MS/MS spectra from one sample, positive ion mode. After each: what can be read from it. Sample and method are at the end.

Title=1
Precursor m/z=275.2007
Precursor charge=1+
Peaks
> 81.0695 (109) C6H9+
> 91.0539 (103) C7H7+
> 93.0695 (92) C7H9+
> 95.0852 (95) C7H11+
> 105.0696 (189) C8H9+
> 107.0852 (106) C8H11+
> 119.0852 (188) C9H11+
> 131.0853 (97) C10H11+
> 133.1008 (197) C10H13+
> 145.1008 (99) C11H13+
> 147.1165 (180) C11H15+
> 159.1165 (91) C12H15+
> 257.1896 (99) C18H25O+ (H2O lost)
> 275.2003 (999) C18H27O2+ precursor
Interpretation: Composition C18H27O2+; not identified further. Likely class: Fatty Acyls. Estimated probability 1.00. Eluted at 9.1 min.

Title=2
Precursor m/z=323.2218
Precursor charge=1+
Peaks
> 81.0697 (434) C6H9+
> 93.0698 (276) C7H9+
> 95.0854 (247) C7H11+
> 99.0803 (206) C6H11O+
> 109.0647 (356) C7H9O+
> 109.1011 (221) C8H13+
> 119.0854 (204) C9H11+
> 121.1011 (205) C9H13+
> 245.1899 (202) C17H25O+ (C2H6O3 lost)
> 263.2004 (205) C17H27O2+ (C2H4O2 lost)
> 273.1847 (613) C18H25O2+ (CH6O2 lost)
> 291.1952 (999) C18H27O3+ (CH4O lost)
> 305.2110 (246) C19H29O3+ (H2O lost)
> 323.2196 (952) C19H31O4+ precursor
Interpretation: Composition C19H31O4+; not identified further. Estimated probability 1.00. Eluted at 9.3 min.

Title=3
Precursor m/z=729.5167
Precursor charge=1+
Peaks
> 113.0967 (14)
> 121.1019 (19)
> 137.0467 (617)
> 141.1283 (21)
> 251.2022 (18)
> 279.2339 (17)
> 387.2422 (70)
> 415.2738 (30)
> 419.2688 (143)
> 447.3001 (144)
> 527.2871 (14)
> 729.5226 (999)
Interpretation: Not annotated. Eluted at 9.3 min.

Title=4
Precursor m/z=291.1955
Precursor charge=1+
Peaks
> 81.0697 (138) C6H9+
> 93.0697 (138) C7H9+
> 95.0853 (127) C7H11+
> 105.0697 (180) C8H9+
> 107.0854 (147) C8H11+
> 119.0854 (473) C9H11+
> 133.1011 (261) C10H13+
> 161.0960 (284) C11H13O+
> 173.1323 (143) C13H17+
> 245.1898 (227) C17H25O+ (CH2O2 lost)
> 255.1741 (139) C18H23O+ (2 H2O lost)
> 263.2003 (153)
> 273.1846 (999) C18H25O2+ (H2O lost)
> 291.1950 (710) C18H27O3+ precursor
Interpretation: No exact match. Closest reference: Prostaglandin A1, CCCCCC(O)C=CC1C=CC(=O)C1CCCCCCC(=O)O ([M+H-H2O]+ 319.2268), shifted by -28.0313 (-C2H4). That gives C18H27O3+. The formula is firmer than the structure. Eluted at 9.1 min.

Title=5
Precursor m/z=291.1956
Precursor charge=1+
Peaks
> 81.0698 (97) C6H9+
> 93.0698 (135) C7H9+
> 95.0854 (110) C7H11+
> 105.0698 (121) C8H9+
> 107.0855 (136) C8H11+
> 119.0855 (164) C9H11+
> 133.1012 (179) C10H13+
> 145.1012 (145) C11H13+
> 147.0804 (106) C10H11O+
> 147.1168 (95) C11H15+
> 161.0961 (470) C11H13O+
> 245.1899 (239) C17H25O+ (CH2O2 lost)
> 273.1848 (999) C18H25O2+ (H2O lost)
> 291.1953 (217) C18H27O3+ precursor
Interpretation: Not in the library, but it fragments like parthenolide (C=C1C(=O)OC2C1CCC(C)=CCCC1(C)OC21) offset by +42.0470 = +C3H6. So [M+H]+ of C18H26O3. The scaffold is a hypothesis. Possibly an in-source product of scan 2. Eluted at 9.3 min.

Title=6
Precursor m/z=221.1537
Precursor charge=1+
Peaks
> 69.0698 (81) C5H9+
> 85.0283 (59) C4H5O2+
> 95.0854 (45) C7H11+
> 105.0698 (62) C8H9+
> 109.0647 (53) C7H9O+
> 119.0854 (92) C9H11+
> 121.1010 (40) C9H13+
> 123.0803 (60) C8H11O+ (C6H10O lost)
> 133.1011 (186) C10H13+ (C4H8O2 lost)
> 151.0753 (203) C9H11O2+ (C5H10 lost)
> 161.1324 (393) C12H17+ (C2H4O2 lost)
> 165.0910 (44) C10H13O2+ (C4H8 lost)
> 179.1429 (54) C12H19O+ (C2H2O lost)
> 221.1534 (999) C14H21O2+ precursor
Interpretation: Composition C14H21O2+; not identified further. Estimated probability 0.99. Eluted at 9.2 min.

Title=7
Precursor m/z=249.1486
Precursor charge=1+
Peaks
> 69.0698 (78) C5H9+
> 81.0698 (74) C6H9+
> 95.0855 (90) C7H11+
> 113.0233 (139) C5H5O3+
> 121.1012 (225) C9H13+
> 137.1325 (72) C10H17+
> 151.0755 (71) C9H11O2+ (C6H10O lost)
> 161.0598 (80) C10H9O2+ (C5H12O lost)
> 175.0754 (141) C11H11O2+ (C4H10O lost)
> 179.0703 (619) C10H11O3+ (C5H10 lost)
> 193.0860 (77) C11H13O3+ (C4H8 lost)
> 213.1275 (72) C15H17O+ (2 H2O lost)
> 231.1381 (999) C15H19O2+ (H2O lost)
> 249.1487 (573) C15H21O3+ precursor
Interpretation: C15H21O3+; most likely C15H20O3 as [M+H]+. No structure assigned. Estimated probability 0.77. Eluted at 9.4 min.

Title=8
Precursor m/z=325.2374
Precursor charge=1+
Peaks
> 67.0539 (594) C5H7+
> 69.0696 (395) C5H9+
> 81.0695 (765) C6H9+
> 83.0851 (449) C6H11+
> 93.0696 (533) C7H9+
> 95.0852 (823) C7H11+
> 97.1008 (355) C7H13+
> 107.0852 (450) C8H11+
> 109.1008 (542) C8H13+
> 111.0801 (921) C7H11O+
> 121.1008 (642) C9H13+
> 125.0958 (999) C8H13O+
> 135.1165 (427) C10H15+
> 325.2368 (915) C19H33O4+ precursor
Interpretation: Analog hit: FA 18:2;O | [M+H]+ | delta +27.9949 | +CO. Likely C19H32O4, observed as [M+H]+. The formula is firmer than the structure. Eluted at 9.4 min.

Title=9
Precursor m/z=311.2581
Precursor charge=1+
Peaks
> 67.0540 (151) C5H7+
> 69.0696 (372) C5H9+
> 71.0853 (71) C5H11+
> 81.0696 (248) C6H9+
> 83.0852 (321) C6H11+
> 93.0696 (102) C7H9+
> 95.0853 (238) C7H11+
> 97.1009 (201) C7H13+
> 107.0853 (88) C8H11+
> 109.1010 (109) C8H13+
> 121.1009 (166) C9H13+
> 135.1166 (135) C10H15+
> 237.2211 (69) C16H29O+ (C3H6O2 lost)
> 311.2578 (999) C19H35O3+ precursor
Interpretation: Composition C19H35O3+; not identified further. Possibly formed in the source. Estimated probability 1.00. Eluted at 9.2 min.

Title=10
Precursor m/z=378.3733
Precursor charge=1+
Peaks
> 69.0697 (15)
> 81.0697 (18)
> 83.0853 (25) C6H11+
> 95.0853 (28) C7H11+
> 97.1010 (13)
> 100.1119 (292) C6H14N+
> 109.1011 (14)
> 196.2059 (607) C13H26N+
> 210.2215 (199) C14H28N+
> 278.2841 (29) C19H36N+
> 378.3728 (999) C25H48NO+ precursor
Interpretation: Composition C25H48NO+; not identified further. Estimated probability 0.96. Eluted at 9.1 min.

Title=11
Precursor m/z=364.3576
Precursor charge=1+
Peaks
> 69.0697 (26) C5H9+
> 72.0806 (55) C4H10N+
> 83.0853 (15)
> 86.0962 (599) C5H12N+
> 95.0853 (18)
> 97.1010 (13)
> 196.2058 (177) C13H26N+
> 210.2214 (251) C14H28N+
> 364.3571 (999) C24H46NO+ precursor
Interpretation: Ion formula probably C24H46NO+. Estimated probability 0.84. Eluted at 9.0 min.

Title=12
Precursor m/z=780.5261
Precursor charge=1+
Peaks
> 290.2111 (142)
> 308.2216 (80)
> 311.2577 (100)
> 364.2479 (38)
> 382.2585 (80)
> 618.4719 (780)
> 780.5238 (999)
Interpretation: No annotation. Eluted at 9.0 min.

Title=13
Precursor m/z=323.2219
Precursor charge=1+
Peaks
> 81.0696 (470) C6H9+
> 93.0696 (235) C7H9+
> 109.0646 (392) C7H9O+
> 119.0852 (333) C9H11+
> 121.1009 (204) C9H13+
> 125.0959 (250) C8H13O+
> 131.0853 (214) C10H11+
> 135.0802 (198) C9H11O+
> 145.1009 (327) C11H13+
> 147.0802 (280) C10H11O+
> 273.1846 (989) C18H25O2+ (CH6O2 lost)
> 291.1952 (839) C18H27O3+ (CH4O lost)
> 305.2109 (999) C19H29O3+ (H2O lost)
> 323.2211 (351) C19H31O4+ precursor
Interpretation: Composition C19H31O4+; not identified further. Estimated probability 1.00. Eluted at 9.1 min.

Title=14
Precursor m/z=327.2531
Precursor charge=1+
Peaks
> 67.0539 (333) C5H7+
> 69.0695 (496) C5H9+
> 81.0695 (731) C6H9+
> 83.0851 (434) C6H11+
> 85.1007 (225) C6H13+
> 95.0851 (760) C7H11+
> 97.1008 (311) C7H13+
> 109.1008 (510) C8H13+
> 121.1008 (238) C9H13+
> 133.1008 (222) C10H13+
> 217.1947 (233) C16H25+
> 291.1949 (260)
> 296.2943 (224)
> 327.2524 (999) C19H35O4+ precursor
Interpretation: Composition C19H35O4+; not identified further. Estimated probability 1.00. Eluted at 9.0 min.

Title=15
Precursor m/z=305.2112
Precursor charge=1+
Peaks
> 81.0697 (180) C6H9+
> 119.0854 (216) C9H11+
> 131.0854 (212) C10H11+
> 135.0803 (185) C9H11O+
> 145.1011 (183) C11H13+
> 149.0960 (313) C10H13O+
> 161.0960 (215) C11H13O+
> 191.1429 (464) C13H19O+
> 217.1586 (237) C15H21O+ (C4H8O2 lost)
> 219.1378 (200) C14H19O2+ (C5H10O lost)
> 247.1327 (194) C15H19O3+ (C4H10 lost)
> 273.1847 (503) C18H25O2+ (CH4O lost)
> 287.1640 (236)
> 305.2109 (999) C19H29O3+ precursor
Interpretation: Composition C19H29O3+; not identified further. Estimated probability 1.00. Eluted at 9.1 min.

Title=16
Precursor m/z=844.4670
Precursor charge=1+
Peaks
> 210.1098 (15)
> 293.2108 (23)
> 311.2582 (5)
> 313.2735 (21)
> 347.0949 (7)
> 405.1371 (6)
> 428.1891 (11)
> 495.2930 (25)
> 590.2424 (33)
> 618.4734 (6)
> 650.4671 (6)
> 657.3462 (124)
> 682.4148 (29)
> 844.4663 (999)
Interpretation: Unassigned. Eluted at 9.4 min.

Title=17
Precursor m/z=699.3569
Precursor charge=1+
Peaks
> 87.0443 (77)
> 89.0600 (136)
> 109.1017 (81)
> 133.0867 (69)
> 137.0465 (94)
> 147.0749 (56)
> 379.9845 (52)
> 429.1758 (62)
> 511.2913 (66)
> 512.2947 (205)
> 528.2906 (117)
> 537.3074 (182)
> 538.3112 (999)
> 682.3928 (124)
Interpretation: Unknown. Eluted at 9.1 min.

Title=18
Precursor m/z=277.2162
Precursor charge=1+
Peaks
> 67.0539 (255) C5H7+
> 79.0539 (312) C6H7+
> 81.0695 (386) C6H9+
> 91.0539 (171) C7H7+
> 93.0696 (488) C7H9+
> 95.0852 (345) C7H11+
> 105.0696 (210) C8H9+
> 107.0852 (378) C8H11+
> 109.1009 (201) C8H13+
> 119.0852 (202) C9H11+
> 121.1009 (291) C9H13+
> 133.1009 (209) C10H13+
> 135.1165 (274) C10H15+
> 277.2159 (999) C18H29O2+ precursor
Interpretation: Composition C18H29O2+; not identified further. Estimated probability 1.00. Eluted at 9.4 min.

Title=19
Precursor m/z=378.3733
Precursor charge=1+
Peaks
> 72.0806 (548) C4H10N+
> 83.0853 (12)
> 86.0962 (111) C5H12N+
> 100.1119 (197) C6H14N+
> 154.1589 (20)
> 196.2059 (35) C13H26N+
> 210.2215 (115) C14H28N+
> 280.2999 (12)
> 378.3730 (999) C25H48NO+ precursor
Interpretation: C25H48NO+; most likely C25H47NO as [M+H]+. No structure assigned. Estimated probability 0.74. Eluted at 9.2 min.

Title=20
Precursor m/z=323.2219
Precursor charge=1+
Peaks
> 67.0539 (137) C5H7+
> 79.0538 (168) C6H7+
> 81.0695 (994) C6H9+
> 93.0695 (167) C7H9+
> 95.0851 (208) C7H11+
> 107.0851 (136) C8H11+
> 109.0644 (999) C7H9O+
> 121.1007 (199) C9H13+
> 123.0800 (305) C8H11O+
> 249.1844 (151) C16H25O2+ (C3H6O2 lost)
> 273.1843 (190) C18H25O2+ (CH6O2 lost)
> 291.1947 (176) C18H27O3+ (CH4O lost)
> 305.2105 (455) C19H29O3+ (H2O lost)
> 323.2210 (558) C19H31O4+ precursor
Interpretation: Composition C19H31O4+; not identified further. Estimated probability 1.00. Eluted at 9.0 min.

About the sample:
MS platform: Orbitrap Fusion Lumos
Study design: Interlaboratory comparison of LC-MS analysis of marine dissolved organic matter and algal (Synechococcus) extracts. Samples are algal extract (A), marine DOM matrix (M) and mixtures of the two at different ratios, run in replicates alongside blanks and a QC mix.
Preparation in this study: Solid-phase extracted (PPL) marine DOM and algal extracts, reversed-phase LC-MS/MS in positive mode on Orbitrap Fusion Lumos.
Material: algal extract
Method: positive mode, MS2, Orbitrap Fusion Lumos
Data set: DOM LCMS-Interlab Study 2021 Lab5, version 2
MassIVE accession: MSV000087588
